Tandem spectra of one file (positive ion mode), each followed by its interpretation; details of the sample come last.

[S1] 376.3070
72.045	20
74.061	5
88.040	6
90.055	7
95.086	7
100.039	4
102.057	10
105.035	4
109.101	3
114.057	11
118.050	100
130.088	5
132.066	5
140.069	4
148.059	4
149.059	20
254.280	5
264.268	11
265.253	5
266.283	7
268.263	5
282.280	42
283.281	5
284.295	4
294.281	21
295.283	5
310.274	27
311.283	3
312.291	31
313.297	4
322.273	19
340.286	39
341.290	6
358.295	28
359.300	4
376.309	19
Tentative composition C20H42NO5+. Another ion of the same compound would help confirm this. Retention time: 393 s.
Peak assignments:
- 72.045 = C3H6NO+
- 74.061 = C3H8NO+
- 88.040 = C3H6NO2+
- 90.055 = C3H8NO2+
- 95.086 = C7H11+
- 102.057 = C4H8NO2+
- 105.035 = C7H5O+
- 114.057 = C5H8NO2+
- 118.050 = C4H8NO3+
- 130.088 = C6H12NO2+
- 132.066 = C5H10NO3+
- 140.069 = C7H10NO2+
- 149.059 = C9H9O2+
- 264.268 = C18H34N+ loss of C2H8O5
- 265.253 = C18H33O+ loss of C2H9NO4
- 266.283 = C18H36N+ loss of C2H6O5
- 268.263 = C17H34NO+ loss of C3H8O4
- 282.280 = C18H36NO+ loss of C2H6O4
- 284.295 = C18H38NO+ loss of C2H4O4
- 294.281 = C19H36NO+ loss of CH6O4
- 310.274 = C19H36NO2+ loss of CH6O3
- 312.291 = C19H38NO2+ loss of CH2O2 + H2O
- 322.273 = C20H36NO2+ loss of 3 H2O
- 340.286 = C20H38NO3+ loss of 2 H2O
- 358.295 = C20H40NO4+ loss of H2O
- 376.309 = C20H42NO5+ precursor

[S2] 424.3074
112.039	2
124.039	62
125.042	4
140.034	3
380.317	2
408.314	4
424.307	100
The ion is C24H42NO5+. Retention time: 410 s.
Peak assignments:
- 124.039 = C6H6NO2+
- 140.034 = C6H6NO3+
- 424.307 = C24H42NO5+ precursor

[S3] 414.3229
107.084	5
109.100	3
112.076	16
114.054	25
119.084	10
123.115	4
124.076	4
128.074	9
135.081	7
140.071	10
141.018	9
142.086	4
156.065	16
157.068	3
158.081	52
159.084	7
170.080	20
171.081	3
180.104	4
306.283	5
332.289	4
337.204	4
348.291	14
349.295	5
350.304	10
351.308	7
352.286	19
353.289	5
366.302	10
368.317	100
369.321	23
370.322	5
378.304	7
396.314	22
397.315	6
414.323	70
Tentative composition C23H44NO5+. Retention time: 440 s.
Peak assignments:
- 107.084 = C8H11+
- 112.076 = C6H10NO+
- 114.054 = C5H8NO2+
- 119.084 = C9H11+
- 123.115 = C9H15+
- 135.081 = C9H11O+
- 140.071 = C7H10NO2+
- 141.018 = C6H5O4+
- 142.086 = C7H12NO2+
- 156.065 = C7H10NO3+
- 158.081 = C7H12NO3+
- 170.080 = C8H12NO3+
- 348.291 = C22H38NO2+ loss of CH6O3
- 350.304 = C22H40NO2+ loss of CH2O2 + H2O
- 352.286 = C21H38NO3+ loss of C2H6O2
- 366.302 = C22H40NO3+ loss of CH4O2
- 368.317 = C22H42NO3+ loss of CH2O2
- 378.304 = C23H40NO3+ loss of 2 H2O
- 396.314 = C23H42NO4+ loss of H2O
- 414.323 = C23H44NO5+ precursor

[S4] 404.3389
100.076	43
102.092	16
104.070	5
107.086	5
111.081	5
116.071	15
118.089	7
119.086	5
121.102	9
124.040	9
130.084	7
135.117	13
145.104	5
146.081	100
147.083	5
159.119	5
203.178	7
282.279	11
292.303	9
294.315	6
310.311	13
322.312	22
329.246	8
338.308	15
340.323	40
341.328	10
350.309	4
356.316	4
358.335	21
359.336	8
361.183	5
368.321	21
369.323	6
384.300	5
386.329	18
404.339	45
Tentative composition C22H46NO5+. Retention time: 400 s.
Peak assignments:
- 100.076 = C5H10NO+
- 102.092 = C5H12NO+
- 104.070 = C4H10NO2+
- 107.086 = C8H11+
- 111.081 = C7H11O+
- 116.071 = C5H10NO2+
- 119.086 = C9H11+
- 121.102 = C9H13+
- 124.040 = C6H6NO2+
- 135.117 = C10H15+
- 146.081 = C6H12NO3+
- 159.119 = C12H15+
- 203.178 = C15H23+
- 282.279 = C18H36NO+ loss of C4H10O4
- 292.303 = C20H38N+ loss of C2H8O5
- 294.315 = C20H40N+ loss of C2H6O5
- 310.311 = C20H40NO+ loss of C2H6O4
- 322.312 = C21H40NO+ loss of CH6O4
- 338.308 = C21H40NO2+ loss of CH6O3
- 340.323 = C21H42NO2+ loss of CH2O2 + H2O
- 350.309 = C22H40NO2+ loss of 3 H2O
- 356.316 = C21H42NO3+ loss of CH4O2
- 358.335 = C21H44NO3+ loss of CH2O2
- 386.329 = C22H44NO4+ loss of H2O
- 404.339 = C22H46NO5+ precursor

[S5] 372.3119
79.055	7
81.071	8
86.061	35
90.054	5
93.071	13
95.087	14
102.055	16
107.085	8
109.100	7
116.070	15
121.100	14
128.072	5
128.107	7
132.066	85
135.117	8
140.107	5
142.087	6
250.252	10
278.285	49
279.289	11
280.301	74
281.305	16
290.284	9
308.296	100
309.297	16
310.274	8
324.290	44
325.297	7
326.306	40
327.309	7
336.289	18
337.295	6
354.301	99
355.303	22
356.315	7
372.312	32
The ion is C21H42NO4+. Retention time: 396 s.
Peak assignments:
- 79.055 = C6H7+
- 81.071 = C6H9+
- 86.061 = C4H8NO+
- 90.054 = C3H8NO2+
- 93.071 = C7H9+
- 95.087 = C7H11+
- 102.055 = C4H8NO2+
- 107.085 = C8H11+
- 109.100 = C8H13+
- 116.070 = C5H10NO2+
- 121.100 = C9H13+
- 128.072 = C6H10NO2+
- 128.107 = C7H14NO+
- 132.066 = C5H10NO3+
- 135.117 = C10H15+
- 140.107 = C8H14NO+
- 142.087 = C7H12NO2+
- 250.252 = C17H32N+ loss of C4H10O4
- 278.285 = C19H36N+ loss of C2H6O4
- 280.301 = C19H38N+ loss of C2H4O4
- 290.284 = C20H36N+ loss of CH6O4
- 308.296 = C20H38NO+ loss of CH2O2 + H2O
- 310.274 = C19H36NO2+ loss of C2H6O2
- 324.290 = C20H38NO2+ loss of CH4O2
- 326.306 = C20H40NO2+ loss of CH2O2
- 336.289 = C21H38NO2+ loss of 2 H2O
- 354.301 = C21H40NO3+ loss of H2O
- 372.312 = C21H42NO4+ precursor

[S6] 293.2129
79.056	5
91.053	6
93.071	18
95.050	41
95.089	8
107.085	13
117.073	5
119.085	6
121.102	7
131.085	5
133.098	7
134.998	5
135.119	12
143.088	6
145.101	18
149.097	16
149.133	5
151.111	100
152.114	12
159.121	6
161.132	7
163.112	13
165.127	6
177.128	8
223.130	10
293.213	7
The ion is C18H29O3+. Retention time: 461 s.
Peak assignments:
- 79.056 = C6H7+
- 91.053 = C7H7+
- 93.071 = C7H9+
- 95.050 = C6H7O+ loss of C12H22O2
- 107.085 = C8H11+ loss of C10H18O3
- 119.085 = C9H11+ loss of C9H18O3
- 121.102 = C9H13+ loss of C9H16O3
- 131.085 = C10H11+ loss of C8H18O3
- 145.101 = C11H13+ loss of C7H16O3
- 149.097 = C10H13O+ loss of C8H16O2
- 149.133 = C11H17+ loss of C7H12O3
- 151.111 = C10H15O+ loss of C8H14O2
- 161.132 = C12H17+ loss of C6H12O3
- 163.112 = C11H15O+ loss of C7H14O2
- 165.127 = C11H17O+ loss of C7H12O2
- 177.128 = C12H17O+ loss of C6H12O2
- 293.213 = C18H29O3+ precursor

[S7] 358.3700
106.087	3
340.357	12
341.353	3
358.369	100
The ion is C22H48NO2+. Retention time: 464 s.
Peak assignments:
- 340.357 = C22H46NO+ loss of H2O
- 358.369 = C22H48NO2+ precursor

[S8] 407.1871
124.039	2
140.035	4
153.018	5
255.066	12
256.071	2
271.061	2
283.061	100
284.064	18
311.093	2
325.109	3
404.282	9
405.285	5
The ion is C25H27O5+. Class: Isoflavonoids. Retention time: 446 s.
Peak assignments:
- 153.018 = C7H5O4+
- 255.066 = C15H11O4+ loss of C10H16O
- 283.061 = C16H11O5+ loss of C9H16

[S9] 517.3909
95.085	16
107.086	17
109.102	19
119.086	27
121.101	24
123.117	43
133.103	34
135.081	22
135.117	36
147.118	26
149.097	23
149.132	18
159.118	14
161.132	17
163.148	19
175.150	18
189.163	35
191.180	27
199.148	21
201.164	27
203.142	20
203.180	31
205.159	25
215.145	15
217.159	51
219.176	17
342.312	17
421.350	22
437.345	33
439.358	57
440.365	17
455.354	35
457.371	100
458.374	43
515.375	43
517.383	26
Ion C32H53O5+, likely [M+H]+ of C32H52O5; structure open. Retention time: 474 s.
Peak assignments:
- 95.085 = C7H11+
- 107.086 = C8H11+
- 109.102 = C8H13+
- 119.086 = C9H11+
- 121.101 = C9H13+
- 123.117 = C9H15+
- 133.103 = C10H13+
- 135.081 = C9H11O+
- 135.117 = C10H15+
- 147.118 = C11H15+
- 149.097 = C10H13O+
- 149.132 = C11H17+
- 159.118 = C12H15+
- 161.132 = C12H17+
- 163.148 = C12H19+
- 175.150 = C13H19+
- 189.163 = C14H21+
- 191.180 = C14H23+
- 199.148 = C15H19+
- 201.164 = C15H21+
- 203.142 = C14H19O+
- 203.180 = C15H23+
- 205.159 = C14H21O+
- 215.145 = C15H19O+
- 217.159 = C15H21O+
- 219.176 = C15H23O+
- 421.350 = C30H45O+ loss of C2H8O4
- 437.345 = C30H45O2+ loss of C2H8O3
- 439.358 = C30H47O2+ loss of C2H6O3
- 455.354 = C30H47O3+ loss of C2H6O2
- 457.371 = C30H49O3+ loss of C2H4O2
- 517.383 = C32H53O5+ precursor

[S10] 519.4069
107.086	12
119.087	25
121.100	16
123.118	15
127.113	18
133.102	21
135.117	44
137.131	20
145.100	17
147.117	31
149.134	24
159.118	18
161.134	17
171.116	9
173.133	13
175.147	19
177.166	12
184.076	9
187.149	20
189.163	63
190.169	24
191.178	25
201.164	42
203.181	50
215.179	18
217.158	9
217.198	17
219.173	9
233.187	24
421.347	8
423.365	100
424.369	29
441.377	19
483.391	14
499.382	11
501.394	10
Tentative composition C32H55O5+. Retention time: 485 s.
Peak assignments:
- 107.086 = C8H11+
- 119.087 = C9H11+
- 121.100 = C9H13+
- 123.118 = C9H15+
- 127.113 = C8H15O+
- 133.102 = C10H13+
- 135.117 = C10H15+
- 137.131 = C10H17+
- 145.100 = C11H13+
- 147.117 = C11H15+
- 149.134 = C11H17+
- 159.118 = C12H15+
- 161.134 = C12H17+
- 171.116 = C13H15+
- 173.133 = C13H17+
- 175.147 = C13H19+
- 187.149 = C14H19+
- 189.163 = C14H21+
- 191.178 = C14H23+
- 201.164 = C15H21+
- 203.181 = C15H23+
- 215.179 = C16H23+
- 217.158 = C15H21O+
- 219.173 = C15H23O+
- 421.347 = C30H45O+ loss of C2H10O4
- 423.365 = C30H47O+ loss of C2H8O4
- 441.377 = C30H49O2+ loss of C2H6O3
- 501.394 = C32H53O4+ loss of H2O

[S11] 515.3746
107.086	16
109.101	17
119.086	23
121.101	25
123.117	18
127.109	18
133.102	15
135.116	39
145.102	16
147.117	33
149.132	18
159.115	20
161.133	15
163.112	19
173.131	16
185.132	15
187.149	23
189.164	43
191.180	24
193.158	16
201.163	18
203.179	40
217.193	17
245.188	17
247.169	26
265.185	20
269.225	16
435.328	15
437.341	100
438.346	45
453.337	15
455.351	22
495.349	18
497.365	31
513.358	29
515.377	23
Ion C32H51O5+, likely [M+H]+ of C32H50O5; structure open. Retention time: 470 s.
Peak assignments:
- 107.086 = C8H11+
- 109.101 = C8H13+
- 119.086 = C9H11+
- 121.101 = C9H13+
- 123.117 = C9H15+
- 133.102 = C10H13+
- 135.116 = C10H15+
- 145.102 = C11H13+
- 147.117 = C11H15+
- 149.132 = C11H17+
- 159.115 = C12H15+
- 161.133 = C12H17+
- 163.112 = C11H15O+
- 173.131 = C13H17+
- 185.132 = C14H17+
- 187.149 = C14H19+
- 189.164 = C14H21+
- 191.180 = C14H23+
- 193.158 = C13H21O+
- 201.163 = C15H21+
- 203.179 = C15H23+
- 217.193 = C16H25+
- 245.188 = C17H25O+
- 247.169 = C16H23O2+
- 269.225 = C20H29+
- 435.328 = C30H43O2+ loss of C2H8O3
- 437.341 = C30H45O2+ loss of C2H6O3
- 453.337 = C30H45O3+ loss of C2H6O2
- 455.351 = C30H47O3+ loss of C2H4O2
- 497.365 = C32H49O4+ loss of H2O
- 515.377 = C32H51O5+ precursor

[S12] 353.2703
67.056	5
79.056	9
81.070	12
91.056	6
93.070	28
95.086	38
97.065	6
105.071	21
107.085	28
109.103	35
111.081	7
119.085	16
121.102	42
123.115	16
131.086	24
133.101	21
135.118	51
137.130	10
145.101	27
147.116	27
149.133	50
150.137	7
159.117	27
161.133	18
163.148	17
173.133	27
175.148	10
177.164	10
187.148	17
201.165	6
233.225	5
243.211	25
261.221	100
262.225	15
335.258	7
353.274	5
Ion C21H37O4+, likely [M+H]+ of C21H36O4; structure open. Retention time: 465 s.
Peak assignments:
- 67.056 = C5H7+
- 79.056 = C6H7+
- 81.070 = C6H9+
- 93.070 = C7H9+
- 95.086 = C7H11+
- 97.065 = C6H9O+
- 105.071 = C8H9+
- 107.085 = C8H11+
- 109.103 = C8H13+
- 111.081 = C7H11O+
- 119.085 = C9H11+
- 121.102 = C9H13+
- 123.115 = C9H15+
- 131.086 = C10H11+
- 133.101 = C10H13+
- 135.118 = C10H15+
- 145.101 = C11H13+
- 147.116 = C11H15+
- 149.133 = C11H17+
- 159.117 = C12H15+ loss of C9H22O4
- 161.133 = C12H17+ loss of C9H20O4
- 163.148 = C12H19+ loss of C9H18O4
- 173.133 = C13H17+ loss of C8H20O4
- 175.148 = C13H19+ loss of C8H18O4
- 177.164 = C13H21+ loss of C8H16O4
- 187.148 = C14H19+ loss of C7H18O4
- 233.225 = C17H29+ loss of C4H8O4
- 243.211 = C18H27+ loss of C3H10O4
- 261.221 = C18H29O+ loss of C3H8O3
- 335.258 = C21H35O3+ loss of H2O

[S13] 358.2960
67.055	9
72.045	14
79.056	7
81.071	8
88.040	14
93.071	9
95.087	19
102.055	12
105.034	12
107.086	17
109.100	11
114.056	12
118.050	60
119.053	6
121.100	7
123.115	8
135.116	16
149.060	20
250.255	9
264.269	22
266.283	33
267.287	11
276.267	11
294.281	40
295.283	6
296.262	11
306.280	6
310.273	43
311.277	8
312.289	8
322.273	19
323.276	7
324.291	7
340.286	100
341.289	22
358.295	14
The ion is C20H40NO4+. Retention time: 394 s.
Peak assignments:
- 67.055 = C5H7+
- 72.045 = C3H6NO+
- 81.071 = C6H9+
- 88.040 = C3H6NO2+
- 93.071 = C7H9+
- 95.087 = C7H11+
- 102.055 = C4H8NO2+
- 105.034 = C7H5O+
- 107.086 = C8H11+
- 109.100 = C8H13+
- 114.056 = C5H8NO2+
- 118.050 = C4H8NO3+
- 121.100 = C9H13+
- 135.116 = C10H15+
- 149.060 = C9H9O2+
- 250.255 = C17H32N+ loss of C3H8O4
- 264.269 = C18H34N+ loss of C2H6O4
- 266.283 = C18H36N+ loss of C2H4O4
- 276.267 = C19H34N+ loss of CH6O4
- 294.281 = C19H36NO+ loss of CH2O2 + H2O
- 296.262 = C18H34NO2+ loss of C2H6O2
- 310.273 = C19H36NO2+ loss of CH4O2
- 312.289 = C19H38NO2+ loss of CH2O2
- 322.273 = C20H36NO2+ loss of 2 H2O
- 340.286 = C20H38NO3+ loss of H2O
- 358.295 = C20H40NO4+ precursor

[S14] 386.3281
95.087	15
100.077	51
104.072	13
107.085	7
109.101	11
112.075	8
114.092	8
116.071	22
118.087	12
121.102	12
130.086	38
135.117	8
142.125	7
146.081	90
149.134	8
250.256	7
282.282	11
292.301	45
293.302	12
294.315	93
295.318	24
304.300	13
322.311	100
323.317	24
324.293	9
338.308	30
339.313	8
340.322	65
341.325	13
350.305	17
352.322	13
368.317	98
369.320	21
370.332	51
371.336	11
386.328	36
Tentative composition C22H44NO4+. Retention time: 403 s.
Peak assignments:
- 95.087 = C7H11+
- 100.077 = C5H10NO+
- 104.072 = C4H10NO2+
- 107.085 = C8H11+
- 109.101 = C8H13+
- 112.075 = C6H10NO+
- 114.092 = C6H12NO+
- 116.071 = C5H10NO2+
- 118.087 = C5H12NO2+
- 121.102 = C9H13+
- 130.086 = C6H12NO2+
- 135.117 = C10H15+
- 146.081 = C6H12NO3+
- 149.134 = C11H17+
- 250.256 = C17H32N+ loss of C5H12O4
- 282.282 = C18H36NO+ loss of C4H8O3
- 292.301 = C20H38N+ loss of C2H6O4
- 294.315 = C20H40N+ loss of C2H4O4
- 304.300 = C21H38N+ loss of CH6O4
- 322.311 = C21H40NO+ loss of CH2O2 + H2O
- 324.293 = C20H38NO2+ loss of C2H6O2
- 338.308 = C21H40NO2+ loss of CH4O2
- 340.322 = C21H42NO2+ loss of CH2O2
- 350.305 = C22H40NO2+ loss of 2 H2O
- 368.317 = C22H42NO3+ loss of H2O
- 386.328 = C22H44NO4+ precursor

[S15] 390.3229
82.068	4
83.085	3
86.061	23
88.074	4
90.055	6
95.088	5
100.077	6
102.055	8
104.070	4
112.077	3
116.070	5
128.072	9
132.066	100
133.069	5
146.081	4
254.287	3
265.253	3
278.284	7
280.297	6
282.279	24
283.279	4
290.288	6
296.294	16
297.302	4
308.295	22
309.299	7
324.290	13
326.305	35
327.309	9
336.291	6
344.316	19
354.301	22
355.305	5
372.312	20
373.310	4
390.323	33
Ion C21H44NO5+, likely [M+H]+ of C21H43NO5; structure open. Retention time: 395 s.
Peak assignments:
- 86.061 = C4H8NO+
- 88.074 = C4H10NO+
- 90.055 = C3H8NO2+
- 100.077 = C5H10NO+
- 102.055 = C4H8NO2+
- 116.070 = C5H10NO2+
- 128.072 = C6H10NO2+
- 132.066 = C5H10NO3+
- 146.081 = C6H12NO3+
- 278.284 = C19H36N+ loss of C2H8O5
- 282.279 = C18H36NO+ loss of C3H8O4
- 296.294 = C19H38NO+ loss of C2H6O4
- 308.295 = C20H38NO+ loss of CH6O4
- 324.290 = C20H38NO2+ loss of CH6O3
- 326.305 = C20H40NO2+ loss of CH2O2 + H2O
- 336.291 = C21H38NO2+ loss of 3 H2O
- 344.316 = C20H42NO3+ loss of CH2O2
- 354.301 = C21H40NO3+ loss of 2 H2O
- 372.312 = C21H42NO4+ loss of H2O
- 390.323 = C21H44NO5+ precursor
Chance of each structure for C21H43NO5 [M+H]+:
- CCCCCCCCCCCCCCC(O)C(O)C(CO)NC(C)C(=O)O (in silico) (18%)
- none of these (82%)

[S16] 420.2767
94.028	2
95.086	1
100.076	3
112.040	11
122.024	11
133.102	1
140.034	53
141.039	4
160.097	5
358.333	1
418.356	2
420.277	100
The ion is C24H38NO5+. Retention time: 420 s.
Peak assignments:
- 100.076 = C5H10NO+
- 112.040 = C5H6NO2+
- 122.024 = C6H4NO2+
- 140.034 = C6H6NO3+
- 160.097 = C7H14NO3+
- 420.277 = C24H38NO5+ precursor

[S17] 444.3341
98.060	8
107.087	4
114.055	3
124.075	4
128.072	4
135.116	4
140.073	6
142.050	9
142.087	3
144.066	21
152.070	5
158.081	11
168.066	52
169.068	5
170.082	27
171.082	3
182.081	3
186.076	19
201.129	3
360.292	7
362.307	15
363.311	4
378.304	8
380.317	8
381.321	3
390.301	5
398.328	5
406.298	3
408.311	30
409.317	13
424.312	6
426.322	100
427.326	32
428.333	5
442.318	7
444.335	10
The ion is C24H46NO6+. Retention time: 407 s.
Peak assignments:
- 98.060 = C5H8NO+
- 107.087 = C8H11+
- 124.075 = C7H10NO+
- 142.050 = C6H8NO3+
- 144.066 = C6H10NO3+
- 152.070 = C8H10NO2+
- 158.081 = C7H12NO3+
- 168.066 = C8H10NO3+
- 170.082 = C8H12NO3+
- 186.076 = C8H12NO4+
- 360.292 = C23H38NO2+ loss of CH8O4
- 362.307 = C23H40NO2+ loss of CH6O4
- 378.304 = C23H40NO3+ loss of CH6O3
- 380.317 = C23H42NO3+ loss of CH2O2 + H2O
- 390.301 = C24H40NO3+ loss of 3 H2O
- 398.328 = C23H44NO4+ loss of CH2O2
- 408.311 = C24H42NO4+ loss of 2 H2O
- 426.322 = C24H44NO5+ loss of H2O
- 444.335 = C24H46NO6+ precursor

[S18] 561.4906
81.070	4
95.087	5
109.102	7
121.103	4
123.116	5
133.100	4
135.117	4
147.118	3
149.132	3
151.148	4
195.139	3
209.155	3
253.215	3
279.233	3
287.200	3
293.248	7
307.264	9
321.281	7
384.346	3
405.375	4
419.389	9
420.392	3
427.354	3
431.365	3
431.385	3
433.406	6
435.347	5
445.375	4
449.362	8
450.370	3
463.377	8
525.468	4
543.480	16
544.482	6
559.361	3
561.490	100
The ion is C36H65O4+. Retention time: 445 s.
Peak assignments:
- 81.070 = C6H9+
- 95.087 = C7H11+
- 109.102 = C8H13+
- 121.103 = C9H13+
- 123.116 = C9H15+
- 133.100 = C10H13+
- 135.117 = C10H15+
- 147.118 = C11H15+
- 149.132 = C11H17+
- 151.148 = C11H19+
- 195.139 = C12H19O2+
- 209.155 = C13H21O2+
- 253.215 = C16H29O2+
- 279.233 = C18H31O2+
- 287.200 = C19H27O2+
- 293.248 = C19H33O2+
- 307.264 = C20H35O2+
- 321.281 = C21H37O2+
- 405.375 = C27H49O2+ loss of C9H16O2
- 419.389 = C28H51O2+ loss of C8H14O2
- 431.385 = C29H51O2+ loss of C7H14O2
- 433.406 = C29H53O2+ loss of C7H12O2
- 435.347 = C27H47O4+ loss of C9H18
- 449.362 = C28H49O4+ loss of C8H16
- 463.377 = C29H51O4+ loss of C7H14
- 525.468 = C36H61O2+ loss of 2 H2O
- 543.480 = C36H63O3+ loss of H2O
- 561.490 = C36H65O4+ precursor

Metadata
Source given for the study: food metagenome
MS platform: maXis
Method: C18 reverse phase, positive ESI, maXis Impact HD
Material: food
Project: GFOP - Food - Plate1-26;28
